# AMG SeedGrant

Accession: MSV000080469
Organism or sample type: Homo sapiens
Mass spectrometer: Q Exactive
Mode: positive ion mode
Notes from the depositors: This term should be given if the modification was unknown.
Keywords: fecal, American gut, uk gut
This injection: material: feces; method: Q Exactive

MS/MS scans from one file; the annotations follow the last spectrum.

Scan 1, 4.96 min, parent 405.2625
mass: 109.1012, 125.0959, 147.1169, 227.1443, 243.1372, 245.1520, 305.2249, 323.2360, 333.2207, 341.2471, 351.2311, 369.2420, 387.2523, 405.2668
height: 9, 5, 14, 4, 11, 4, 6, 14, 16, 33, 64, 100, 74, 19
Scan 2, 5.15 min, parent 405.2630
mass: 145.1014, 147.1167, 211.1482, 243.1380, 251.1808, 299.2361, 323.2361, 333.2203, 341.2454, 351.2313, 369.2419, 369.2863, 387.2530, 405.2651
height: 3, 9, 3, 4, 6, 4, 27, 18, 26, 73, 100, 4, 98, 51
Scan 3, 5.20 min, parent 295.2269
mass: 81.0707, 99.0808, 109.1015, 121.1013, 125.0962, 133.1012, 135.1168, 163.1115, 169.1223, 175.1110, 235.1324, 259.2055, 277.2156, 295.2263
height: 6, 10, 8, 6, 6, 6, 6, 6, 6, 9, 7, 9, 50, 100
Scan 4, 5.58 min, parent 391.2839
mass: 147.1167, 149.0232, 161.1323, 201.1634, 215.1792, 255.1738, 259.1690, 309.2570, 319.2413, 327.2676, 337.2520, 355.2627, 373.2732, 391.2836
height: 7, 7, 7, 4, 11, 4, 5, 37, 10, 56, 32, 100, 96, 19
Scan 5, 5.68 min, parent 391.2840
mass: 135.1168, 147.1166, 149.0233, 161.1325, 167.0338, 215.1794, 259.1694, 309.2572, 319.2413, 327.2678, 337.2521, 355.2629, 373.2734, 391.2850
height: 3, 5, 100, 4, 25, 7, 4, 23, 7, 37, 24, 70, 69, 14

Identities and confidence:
1 (405.2625): [M+H]+ of C24H36O5. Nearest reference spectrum 3a-7,12-diketo-cholanic-acid, C12CC(=O)C3(C)C(C(C)CCC(=O)O)CCC3C1C(=O)CC1CC(O)CCC12C; the fit is partial, so an isomer is as likely. The isomer CC(CCC(=O)O)C1CCC2C3C(=O)C(=O)C4CC(O)CCC4(C)C3CCC12C fits about as well. Compound class: Lipids and lipid-like molecules / Steroids and steroid derivatives.
Peak assignments: m/z 243.1372 C16H19O2+; m/z 323.2360 C23H31O+ (loss of CH6O4); m/z 333.2207 C24H29O+ (loss of H8O4); m/z 341.2471 C23H33O2+ (loss of CH2O2 + H2O); m/z 351.2311 C24H31O2+ (loss of 3 H2O); m/z 369.2420 C24H33O3+ (loss of 2 H2O); m/z 387.2523 C24H35O4+ (loss of H2O); m/z 405.2668 C24H37O5+ (precursor)
2 (405.2630): C24H36O5, [M+H]+: 3a-7,12-diketo-cholanic-acid or an isomer (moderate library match). CC(CCC(=O)O)C1CCC2C3C(=O)CC4CC(O)CCC4(C)C3CC(=O)C12C The isomer CC(CCC(=O)O)C1CCC2C3C(=O)C(=O)C4CC(O)CCC4(C)C3CCC12C fits about as well. Class: Lipids and lipid-like molecules / Steroids and steroid derivatives.
Peak assignments: m/z 211.1482 C16H19+; m/z 243.1380 C16H19O2+; m/z 323.2361 C23H31O+ (loss of CH6O4); m/z 333.2203 C24H29O+ (loss of H8O4); m/z 351.2313 C24H31O2+ (loss of 3 H2O); m/z 369.2419 C24H33O3+ (loss of 2 H2O); m/z 387.2530 C24H35O4+ (loss of H2O); m/z 405.2651 C24H37O5+ (precursor)
3 (295.2269): C18H30O3, [M+H]+: FA 18:3;O or an isomer (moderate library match). Belongs to fatty acid.
Peak assignments: m/z 81.0707 C6H9+; m/z 99.0808 C6H11O+; m/z 109.1015 C8H13+; m/z 121.1013 C9H13+; m/z 135.1168 C10H15+; m/z 163.1115 C11H15O+; m/z 259.2055 C18H27O+ (loss of 2 H2O); m/z 277.2156 C18H29O2+ (loss of H2O); m/z 295.2263 C18H31O3+ (precursor)
4 (391.2839): [M+H]+ of 12-Ketolithocholic acid (C24H38O4); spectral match. CC(CCC(=O)O)C1CCC2C3CCC4CC(O)CCC4(C)C3CC(=O)C12C. (Steroids and steroid derivatives).
Peak assignments: m/z 147.1167 C11H15+; m/z 149.0232 C8H5O3+; m/z 161.1323 C12H17+; m/z 201.1634 C15H21+; m/z 215.1792 C16H23+; m/z 259.1690 C17H23O2+; m/z 309.2570 C23H33+ (loss of CH6O4); m/z 319.2413 C24H31+ (loss of H8O4); m/z 327.2676 C23H35O+ (loss of CH2O2 + H2O); m/z 337.2520 C24H33O+ (loss of 3 H2O); m/z 355.2627 C24H35O2+ (loss of 2 H2O); m/z 373.2732 C24H37O3+ (loss of H2O); m/z 391.2836 C24H39O4+ (precursor)
5 (391.2840): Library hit: 12-Ketolithocholic acid; C24H38O4; [M+H]+; CC(CCC(=O)O)C1CCC2C3CCC4CC(O)CCC4(C)C3CC(=O)C12C. Class: Lipids and lipid-like molecules / Steroids and steroid derivatives.
Peak assignments: m/z 147.1166 C11H15+; m/z 149.0233 C8H5O3+; m/z 161.1325 C12H17+; m/z 167.0338 C8H7O4+; m/z 215.1794 C16H23+; m/z 259.1694 C17H23O2+; m/z 309.2572 C23H33+ (loss of CH6O4); m/z 319.2413 C24H31+ (loss of H8O4); m/z 327.2678 C23H35O+ (loss of CH2O2 + H2O); m/z 337.2521 C24H33O+ (loss of 3 H2O); m/z 355.2629 C24H35O2+ (loss of 2 H2O); m/z 373.2734 C24H37O3+ (loss of H2O); m/z 391.2850 C24H39O4+ (precursor)
